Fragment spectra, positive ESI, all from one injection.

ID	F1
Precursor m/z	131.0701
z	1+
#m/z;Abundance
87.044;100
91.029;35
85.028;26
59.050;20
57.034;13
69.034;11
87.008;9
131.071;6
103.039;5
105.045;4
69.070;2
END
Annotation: Ion formula C6H11O3+; adduct and structure open. Possibly formed in the source. Observed at 0.1 min.
Assigned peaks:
  m/z 57.034 C3H5O+ (loss of C3H6O2)
  m/z 59.050 C3H7O+ (loss of C3H4O2)
  m/z 69.034 C4H5O+ (loss of C2H6O2)
  m/z 85.028 C4H5O2+ (loss of C2H6O)
  m/z 87.008 C3H3O3+ (loss of C3H8)
  m/z 87.044 C4H7O2+ (loss of C2H4O)
  m/z 103.039 C4H7O3+ (loss of C2H4)
  m/z 131.071 C6H11O3+ (precursor)

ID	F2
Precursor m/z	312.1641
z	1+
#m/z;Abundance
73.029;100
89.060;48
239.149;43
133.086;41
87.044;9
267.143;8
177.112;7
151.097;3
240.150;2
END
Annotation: C12H26NO8+; most likely C12H22O8 as [M+NH4]+. No structure assigned. Observed at 9.7 min.
Structure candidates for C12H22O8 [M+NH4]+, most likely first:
  O=COCCOCCOCCOCCOCCOC=O (in silico), p=0.18
  other, p=0.82
Assigned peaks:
  m/z 73.029 C3H5O2+
  m/z 87.044 C4H7O2+
  m/z 89.060 C4H9O2+
  m/z 177.112 C8H17O4+
  m/z 239.149 C10H23O6+ (loss of C2H3NO2)
  m/z 267.143 C11H23O7+ (loss of CH3NO)

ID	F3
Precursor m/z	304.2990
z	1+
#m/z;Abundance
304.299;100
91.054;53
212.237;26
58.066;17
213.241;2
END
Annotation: Ion formula C21H38N+; adduct and structure open. Class: Benzene and substituted derivatives. Observed at 8.7 min.
Assigned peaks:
  m/z 58.066 C3H8N+
  m/z 91.054 C7H7+
  m/z 212.237 C14H30N+ (loss of C7H8)
  m/z 304.299 C21H38N+ (precursor)

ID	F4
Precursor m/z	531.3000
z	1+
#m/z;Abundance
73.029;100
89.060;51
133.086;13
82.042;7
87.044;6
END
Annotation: Best ion formula, uncertain: C23H47O13+. Observed at 7.0 min.
Structure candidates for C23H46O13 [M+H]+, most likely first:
  O=C(O)CCOCCOCCOCCOCCOCCOCCOCCOCCOCCOCCO, p=0.11
  O=COCCOCCOCCOCCOCCOCCOCCOCCOCCOCCOCCO (in silico), p=0.07
  COC(=O)COCCOCCOCCOCCOCCOCCOCCOCCOCCOCCO, p=0.06
  other, p=0.76
Assigned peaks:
  m/z 73.029 C3H5O2+
  m/z 87.044 C4H7O2+
  m/z 89.060 C4H9O2+

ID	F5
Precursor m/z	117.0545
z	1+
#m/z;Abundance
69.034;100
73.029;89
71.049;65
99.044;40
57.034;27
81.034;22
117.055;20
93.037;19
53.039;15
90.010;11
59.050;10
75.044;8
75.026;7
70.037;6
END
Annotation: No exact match. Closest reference: Monomethyl glutaric acid, COC(=O)CCCC(=O)O ([M+H-H2O]+ 129.0546), shifted by -12.0000 (-C). That gives C5H9O3+. The formula is firmer than the structure. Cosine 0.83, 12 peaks. Observed at 0.1 min.
Assigned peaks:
  m/z 53.039 C4H5+ (loss of CH2O2 + H2O)
  m/z 57.034 C3H5O+ (loss of C2H4O2)
  m/z 59.050 C3H7O+ (loss of C2H2O2)
  m/z 69.034 C4H5O+ (loss of CH4O2)
  m/z 71.049 C4H7O+ (loss of CH2O2)
  m/z 73.029 C3H5O2+ (loss of C2H4O)
  m/z 81.034 C5H5O+ (loss of 2 H2O)
  m/z 99.044 C5H7O2+ (loss of H2O)
  m/z 117.055 C5H9O3+ (precursor)

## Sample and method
Instrument: Q Exactive
Run type: blank
Method: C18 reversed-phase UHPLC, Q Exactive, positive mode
Project: EMP 500 Metabolomics
